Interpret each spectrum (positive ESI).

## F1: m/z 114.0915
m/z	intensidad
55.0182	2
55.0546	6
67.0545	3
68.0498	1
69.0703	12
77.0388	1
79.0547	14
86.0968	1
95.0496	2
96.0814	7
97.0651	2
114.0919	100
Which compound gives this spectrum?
Ion formula C6H12NO+; adduct and structure open. Possibly formed in the source. (p = 1.00). It comes off at 10.0 min. Energy setting: 35.
Peak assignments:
55.0182 = C3H3O+ loss of C3H9N
55.0546 = C4H7+ loss of C2H5NO
67.0545 = C5H7+ loss of CH5NO
68.0498 = C4H6N+ loss of C2H6O
69.0703 = C5H9+ loss of CH3NO
79.0547 = C6H7+ loss of H2O + NH3
86.0968 = C5H12N+ loss of CO
96.0814 = C6H10N+ loss of H2O
97.0651 = C6H9O+ loss of NH3
114.0919 = precursor

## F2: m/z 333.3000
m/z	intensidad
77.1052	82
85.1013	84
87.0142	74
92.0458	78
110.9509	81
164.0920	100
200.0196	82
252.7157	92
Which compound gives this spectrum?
No confident match or formula. It comes off at 10.0 min. Energy setting: 35.

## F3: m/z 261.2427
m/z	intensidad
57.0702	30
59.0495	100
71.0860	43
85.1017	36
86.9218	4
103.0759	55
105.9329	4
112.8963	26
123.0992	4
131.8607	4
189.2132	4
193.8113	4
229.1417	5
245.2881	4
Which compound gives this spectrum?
Likely formula C15H32O3 ([M+H]+, ion C15H33O3+). Likely class: Organooxygen compounds. (p = 0.97). It comes off at 10.0 min. Energy setting: 35.
Chance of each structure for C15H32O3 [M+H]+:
1-[2-(2-methoxyethoxy)ethoxy]decane, CCCCCCCCCCOCCOCCOC, p=45%
not listed, p=55%
Peak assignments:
57.0702 = C4H9+
59.0495 = C3H7O+
71.0860 = C5H11+
85.1017 = C6H13+
103.0759 = C5H11O2+

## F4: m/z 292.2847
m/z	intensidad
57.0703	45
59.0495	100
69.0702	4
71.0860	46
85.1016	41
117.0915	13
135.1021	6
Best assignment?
Likely formula C16H34O3 ([M+NH4]+, ion C16H38NO3+). (p = 0.95). It comes off at 10.0 min. Energy setting: 35.
Peak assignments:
57.0703 = C4H9+
59.0495 = C3H7O+
69.0702 = C5H9+
71.0860 = C5H11+
85.1016 = C6H13+
117.0915 = C6H13O2+
135.1021 = C6H15O3+

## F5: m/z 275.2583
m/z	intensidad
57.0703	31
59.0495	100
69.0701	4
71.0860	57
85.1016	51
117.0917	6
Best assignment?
Likely formula C16H34O3 ([M+H]+, ion C16H35O3+). (p = 0.99). It comes off at 10.1 min. Energy setting: 35.
Chance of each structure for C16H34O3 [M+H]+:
1-(1-decoxypropan-2-yloxy)propan-2-ol, CCCCCCCCCCOCC(C)OCC(C)O, p=11%
CC(C)CCCC(C)CCOCC(C)OCC(C)O (in silico), p=8%
not listed, p=81%
Peak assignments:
57.0703 = C4H9+
59.0495 = C3H7O+
69.0701 = C5H9+
71.0860 = C5H11+
85.1016 = C6H13+
117.0917 = C6H13O2+

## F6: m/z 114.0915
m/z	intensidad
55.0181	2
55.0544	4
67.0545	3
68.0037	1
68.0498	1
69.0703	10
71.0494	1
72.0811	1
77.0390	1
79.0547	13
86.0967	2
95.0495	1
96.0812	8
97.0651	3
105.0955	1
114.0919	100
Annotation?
Ion formula C6H12NO+; adduct and structure open. (p = 1.00). It comes off at 10.1 min. Energy setting: 35.
Peak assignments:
55.0181 = C3H3O+ loss of C3H9N
55.0544 = C4H7+ loss of C2H5NO
67.0545 = C5H7+ loss of CH5NO
68.0498 = C4H6N+ loss of C2H6O
69.0703 = C5H9+ loss of CH3NO
71.0494 = C4H7O+ loss of C2H5N
72.0811 = C4H10N+ loss of C2H2O
79.0547 = C6H7+ loss of H2O + NH3
86.0967 = C5H12N+ loss of CO
96.0812 = C6H10N+ loss of H2O
97.0651 = C6H9O+ loss of NH3
114.0919 = precursor

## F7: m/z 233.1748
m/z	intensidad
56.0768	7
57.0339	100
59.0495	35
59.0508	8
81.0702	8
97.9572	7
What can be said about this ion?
Ion formula C12H25O4+; adduct and structure open. (p = 0.98). It comes off at 10.1 min. Energy setting: 35.
Chance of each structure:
C=CCOCC(C)OCC(C)OCC(C)O as [M+H]+, p=5%
Tetrapropylene glycol, CC(O)COC(C)COC(C)COC(C)CO as [M+H-H2O]+, p=5%
not listed, p=90%
Peak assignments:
57.0339 = C3H5O+
59.0495 = C3H7O+
81.0702 = C6H9+

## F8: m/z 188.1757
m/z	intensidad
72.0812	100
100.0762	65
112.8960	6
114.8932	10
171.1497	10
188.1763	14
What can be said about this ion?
Likely formula C9H21N3O ([M+H]+, ion C9H22N3O+). (p = 0.95). It comes off at 10.1 min. Energy setting: 35.
Chance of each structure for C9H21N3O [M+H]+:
N1-Acetylspermidine, CC(=O)NCCCNCCCCN, p=24%
5-amino-N-(4-aminobutyl)pentanamide, NCCCCNC(=O)CCCCN, p=7%
not listed, p=69%
Peak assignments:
72.0812 = C4H10N+
100.0762 = C5H10NO+ loss of C4H12N2
171.1497 = C9H19N2O+ loss of NH3
188.1763 = precursor

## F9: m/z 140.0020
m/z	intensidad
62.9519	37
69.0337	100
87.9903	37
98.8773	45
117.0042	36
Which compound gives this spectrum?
Unknown. It comes off at 10.1 min. Energy setting: 35.

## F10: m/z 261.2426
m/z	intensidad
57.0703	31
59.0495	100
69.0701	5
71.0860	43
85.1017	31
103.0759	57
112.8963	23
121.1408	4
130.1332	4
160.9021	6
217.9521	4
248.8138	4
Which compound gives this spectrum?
Likely formula C15H32O3 ([M+H]+, ion C15H33O3+). Likely class: Organooxygen compounds. (p = 0.97). It comes off at 10.1 min. Energy setting: 35.
Chance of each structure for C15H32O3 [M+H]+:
1-[2-(2-methoxyethoxy)ethoxy]decane, CCCCCCCCCCOCCOCCOC, p=45%
not listed, p=55%
Peak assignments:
57.0703 = C4H9+
59.0495 = C3H7O+
69.0701 = C5H9+
71.0860 = C5H11+
85.1017 = C6H13+
103.0759 = C5H11O2+

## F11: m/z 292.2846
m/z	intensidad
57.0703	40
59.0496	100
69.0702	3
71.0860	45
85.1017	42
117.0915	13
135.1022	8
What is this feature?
Likely formula C16H34O3 ([M+NH4]+, ion C16H38NO3+). (p = 0.95). It comes off at 10.1 min. Energy setting: 35.
Peak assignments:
57.0703 = C4H9+
59.0496 = C3H7O+
71.0860 = C5H11+
85.1017 = C6H13+
117.0915 = C6H13O2+
135.1022 = C6H15O3+

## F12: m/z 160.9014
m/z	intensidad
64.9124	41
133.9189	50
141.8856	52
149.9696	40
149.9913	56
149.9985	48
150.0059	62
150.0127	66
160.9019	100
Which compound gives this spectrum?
No annotation. It comes off at 10.1 min. Energy setting: 35.

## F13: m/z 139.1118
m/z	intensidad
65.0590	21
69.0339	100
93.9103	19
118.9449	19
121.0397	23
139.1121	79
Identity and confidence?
Ion formula C9H15O+; adduct and structure open. (p = 0.99). It comes off at 10.2 min. Energy setting: 35.
Chance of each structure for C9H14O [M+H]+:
Isophorone, CC1=CC(=O)CC(C)(C)C1, p=37%
not listed, p=63%
Peak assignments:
69.0339 = C4H5O+ loss of C5H10
139.1121 = precursor

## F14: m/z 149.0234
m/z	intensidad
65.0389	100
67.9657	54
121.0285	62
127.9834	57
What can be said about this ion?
Ion formula C8H5O3+; adduct and structure open. (p = 1.00). It comes off at 10.2 min. Energy setting: 35.
Peak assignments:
65.0389 = C5H5+ loss of C3O3
121.0285 = C7H5O2+ loss of CO

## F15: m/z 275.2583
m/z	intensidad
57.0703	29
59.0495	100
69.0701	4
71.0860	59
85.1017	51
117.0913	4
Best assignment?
Likely formula C16H34O3 ([M+H]+, ion C16H35O3+). (p = 0.99). It comes off at 10.2 min. Energy setting: 35.
Chance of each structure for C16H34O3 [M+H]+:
1-(1-decoxypropan-2-yloxy)propan-2-ol, CCCCCCCCCCOCC(C)OCC(C)O, p=11%
CC(C)CCCC(C)CCOCC(C)OCC(C)O (in silico), p=8%
not listed, p=81%
Peak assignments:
57.0703 = C4H9+
59.0495 = C3H7O+
69.0701 = C5H9+
71.0860 = C5H11+
85.1017 = C6H13+
117.0913 = C6H13O2+

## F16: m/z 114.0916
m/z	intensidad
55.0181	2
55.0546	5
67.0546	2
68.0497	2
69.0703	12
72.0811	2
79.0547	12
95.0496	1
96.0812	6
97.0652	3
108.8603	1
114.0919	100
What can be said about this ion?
Ion formula C6H12NO+; adduct and structure open. Possibly formed in the source. (p = 1.00). It comes off at 10.2 min. Energy setting: 35.
Peak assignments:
55.0181 = C3H3O+ loss of C3H9N
55.0546 = C4H7+ loss of C2H5NO
67.0546 = C5H7+ loss of CH5NO
68.0497 = C4H6N+ loss of C2H6O
69.0703 = C5H9+ loss of CH3NO
72.0811 = C4H10N+ loss of C2H2O
79.0547 = C6H7+ loss of H2O + NH3
96.0812 = C6H10N+ loss of H2O
97.0652 = C6H9O+ loss of NH3
114.0919 = precursor

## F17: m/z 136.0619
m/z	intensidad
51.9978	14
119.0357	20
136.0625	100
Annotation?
Ion formula C5H6N5+; adduct and structure open. (p = 1.00). It comes off at 10.2 min. Energy setting: 35.
Peak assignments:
119.0357 = C5H3N4+ loss of NH3
136.0625 = precursor

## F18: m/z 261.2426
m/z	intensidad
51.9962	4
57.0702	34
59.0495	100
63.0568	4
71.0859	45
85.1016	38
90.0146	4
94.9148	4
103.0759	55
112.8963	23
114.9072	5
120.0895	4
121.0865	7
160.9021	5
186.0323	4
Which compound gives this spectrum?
Likely formula C15H32O3 ([M+H]+, ion C15H33O3+). Likely class: Organooxygen compounds. (p = 0.97). It comes off at 10.2 min. Energy setting: 35.
Chance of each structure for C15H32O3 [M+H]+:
1-[2-(2-methoxyethoxy)ethoxy]decane, CCCCCCCCCCOCCOCCOC, p=45%
not listed, p=55%
Peak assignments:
57.0702 = C4H9+
59.0495 = C3H7O+
71.0859 = C5H11+
85.1016 = C6H13+
103.0759 = C5H11O2+
121.0865 = C5H13O3+

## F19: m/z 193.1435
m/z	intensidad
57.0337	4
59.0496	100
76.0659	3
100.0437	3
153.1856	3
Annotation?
Ion formula C9H21O4+; adduct and structure open. (p = 0.98). It comes off at 10.2 min. Energy setting: 35.
Chance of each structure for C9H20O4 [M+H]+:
2-[2-(2-hydroxypropoxy)propoxy]propan-1-ol, CC(O)COC(C)COC(C)CO, p=30%
3-[3-(3-hydroxypropoxy)propoxy]propan-1-ol, OCCCOCCCOCCCO, p=9%
CC(CO)OCCCOCCCO (in silico), p=3%
not listed, p=58%
Peak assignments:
59.0496 = C3H7O+

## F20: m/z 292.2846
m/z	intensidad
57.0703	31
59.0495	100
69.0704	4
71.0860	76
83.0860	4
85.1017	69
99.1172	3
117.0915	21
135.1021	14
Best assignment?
Likely formula C16H34O3 ([M+NH4]+, ion C16H38NO3+). (p = 0.95). It comes off at 10.2 min. Energy setting: 35.
Peak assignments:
57.0703 = C4H9+
59.0495 = C3H7O+
69.0704 = C5H9+
71.0860 = C5H11+
85.1017 = C6H13+
117.0915 = C6H13O2+
135.1021 = C6H15O3+

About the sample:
Organism: Vibrio cholerae
Acquired on: Thermo Fusion Orbitrap
Study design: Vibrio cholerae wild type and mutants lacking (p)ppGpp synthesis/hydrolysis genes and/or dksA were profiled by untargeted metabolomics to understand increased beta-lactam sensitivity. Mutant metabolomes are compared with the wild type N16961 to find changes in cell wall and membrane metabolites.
This injection: strain: N16961 background; material: bacterial cells; method: hilic pos; sample source: Bacterial origin; factor: mutanat
Project: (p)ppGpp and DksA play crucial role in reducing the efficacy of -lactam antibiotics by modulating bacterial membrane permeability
